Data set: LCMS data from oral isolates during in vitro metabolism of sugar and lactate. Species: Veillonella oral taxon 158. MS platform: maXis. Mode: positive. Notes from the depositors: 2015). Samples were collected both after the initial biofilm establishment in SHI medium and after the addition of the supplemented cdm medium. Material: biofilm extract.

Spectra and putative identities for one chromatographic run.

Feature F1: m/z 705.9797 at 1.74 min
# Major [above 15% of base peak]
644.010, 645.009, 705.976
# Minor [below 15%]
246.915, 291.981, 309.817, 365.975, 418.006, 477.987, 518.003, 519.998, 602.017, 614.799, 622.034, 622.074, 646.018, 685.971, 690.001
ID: Formula only (level 4): C19H22FNO20S2, [M+K]+.
Peaks:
646.018 C18H22FKNO19S+ (loss of COS)
685.971 C19H21KNO20S2+ (loss of HF)
705.976 C19H22FKNO20S2+ precursor

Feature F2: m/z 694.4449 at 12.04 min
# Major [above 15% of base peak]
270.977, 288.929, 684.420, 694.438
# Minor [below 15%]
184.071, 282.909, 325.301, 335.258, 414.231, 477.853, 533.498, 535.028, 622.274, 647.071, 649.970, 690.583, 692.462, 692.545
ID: PC 30:6, C38H64NO8P, [M+H]+; phosphatidylcholine by its class-specific fragments.
Peaks:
184.071 C5H15NO4P+
335.258 C21H35O3+
533.498 C35H65O3+ (loss of C3NO5P)
694.438 C38H65NO8P+ precursor

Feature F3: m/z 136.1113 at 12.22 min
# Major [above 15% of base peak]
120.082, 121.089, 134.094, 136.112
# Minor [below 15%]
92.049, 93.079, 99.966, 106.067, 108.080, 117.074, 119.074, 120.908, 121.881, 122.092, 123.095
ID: Composition C9H14N+; not identified further. (p = 0.92).
Peaks:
92.049 C6H6N+ (loss of C3H8)
108.080 C7H10N+ (loss of C2H4)
120.082 C8H10N+ (loss of CH4)
136.112 C9H14N+ precursor

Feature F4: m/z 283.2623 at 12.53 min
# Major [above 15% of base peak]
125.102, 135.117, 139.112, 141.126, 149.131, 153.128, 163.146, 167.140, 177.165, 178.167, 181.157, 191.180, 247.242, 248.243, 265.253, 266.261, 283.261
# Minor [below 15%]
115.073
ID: Composition C18H35O2+; not identified further. (p = 0.92).
Peaks:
115.073 C6H11O2+ (loss of C12H24)
135.117 C10H15+ (loss of C8H20O2)
139.112 C9H15O+ (loss of C9H20O)
141.126 C9H17O+ (loss of C9H18O)
149.131 C11H17+ (loss of C7H18O2)
153.128 C10H17O+ (loss of C8H18O)
181.157 C12H21O+ (loss of C6H14O)
247.242 C18H31+ (loss of 2 H2O)
265.253 C18H33O+ (loss of H2O)
283.261 C18H35O2+ precursor

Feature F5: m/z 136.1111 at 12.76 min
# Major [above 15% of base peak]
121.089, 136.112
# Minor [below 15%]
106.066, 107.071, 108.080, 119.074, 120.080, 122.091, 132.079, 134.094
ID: Composition C9H14N+; not identified further. Likely class: Pyridines and derivatives. (p = 1.00).
Peaks:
106.066 C7H8N+ (loss of C2H6)
108.080 C7H10N+ (loss of C2H4)
120.080 C8H10N+ (loss of CH4)
136.112 C9H14N+ precursor

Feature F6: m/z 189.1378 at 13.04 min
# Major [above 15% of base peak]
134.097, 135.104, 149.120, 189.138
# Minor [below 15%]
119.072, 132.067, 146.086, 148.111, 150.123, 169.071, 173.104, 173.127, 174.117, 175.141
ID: Composition C12H17N2+; not identified further. (p = 0.99).
Peaks:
134.097 C9H12N+ (loss of C3H5N)
148.111 C10H14N+ (loss of C2H3N)
189.138 C12H17N2+ precursor

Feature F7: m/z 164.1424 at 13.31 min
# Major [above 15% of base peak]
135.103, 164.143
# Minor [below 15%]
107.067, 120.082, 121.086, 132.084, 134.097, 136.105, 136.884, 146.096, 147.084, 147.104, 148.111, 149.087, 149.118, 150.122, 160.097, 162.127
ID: Likely formula C11H17N ([M+H]+, ion C11H18N+). (p = 0.96).
Peaks:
120.082 C8H10N+ (loss of C3H8)
134.097 C9H12N+ (loss of C2H6)
148.111 C10H14N+ (loss of CH4)
164.143 C11H18N+ precursor

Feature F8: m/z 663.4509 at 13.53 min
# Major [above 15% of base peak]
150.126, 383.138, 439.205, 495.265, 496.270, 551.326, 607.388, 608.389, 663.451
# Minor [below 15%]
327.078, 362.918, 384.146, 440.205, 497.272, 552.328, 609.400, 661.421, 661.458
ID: C42H63O4P, [M+H]+: Tris(2,4-di-tert-butylphenyl)phosphate or an isomer (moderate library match). c1(OP(=O)(Oc2ccc(C(C)(C)C)cc2C(C)(C)C)Oc2ccc(C(C)(C)C)cc2C(C)(C)C)ccc(C(C)(C)C)cc1C(C)(C)C.
Peaks:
383.138 C22H24O4P+
439.205 C26H32O4P+
495.265 C30H40O4P+ (loss of C12H24)
551.326 C34H48O4P+ (loss of C8H16)
607.388 C38H56O4P+ (loss of C4H8)
609.400 C38H58O4P+ (loss of C4H6)
663.451 C42H64O4P+ precursor

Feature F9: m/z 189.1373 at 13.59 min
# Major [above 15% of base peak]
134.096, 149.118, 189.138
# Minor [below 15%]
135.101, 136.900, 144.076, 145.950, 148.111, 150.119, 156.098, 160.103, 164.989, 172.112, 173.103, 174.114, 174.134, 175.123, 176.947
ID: Composition C12H17N2+; not identified further. (p = 0.98).
Peaks:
134.096 C9H12N+ (loss of C3H5N)
148.111 C10H14N+ (loss of C2H3N)
172.112 C12H14N+ (loss of NH3)
175.123 C11H15N2+ (loss of CH2)
189.138 C12H17N2+ precursor

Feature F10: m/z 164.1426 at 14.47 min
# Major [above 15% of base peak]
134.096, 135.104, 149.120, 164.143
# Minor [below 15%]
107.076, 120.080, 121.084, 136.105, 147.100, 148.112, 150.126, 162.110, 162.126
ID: Likely formula C11H17N ([M+H]+, ion C11H18N+). Likely class: Pyridines and derivatives. (p = 0.99).
Peaks:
120.080 C8H10N+ (loss of C3H8)
134.096 C9H12N+ (loss of C2H6)
148.112 C10H14N+ (loss of CH4)
164.143 C11H18N+ precursor
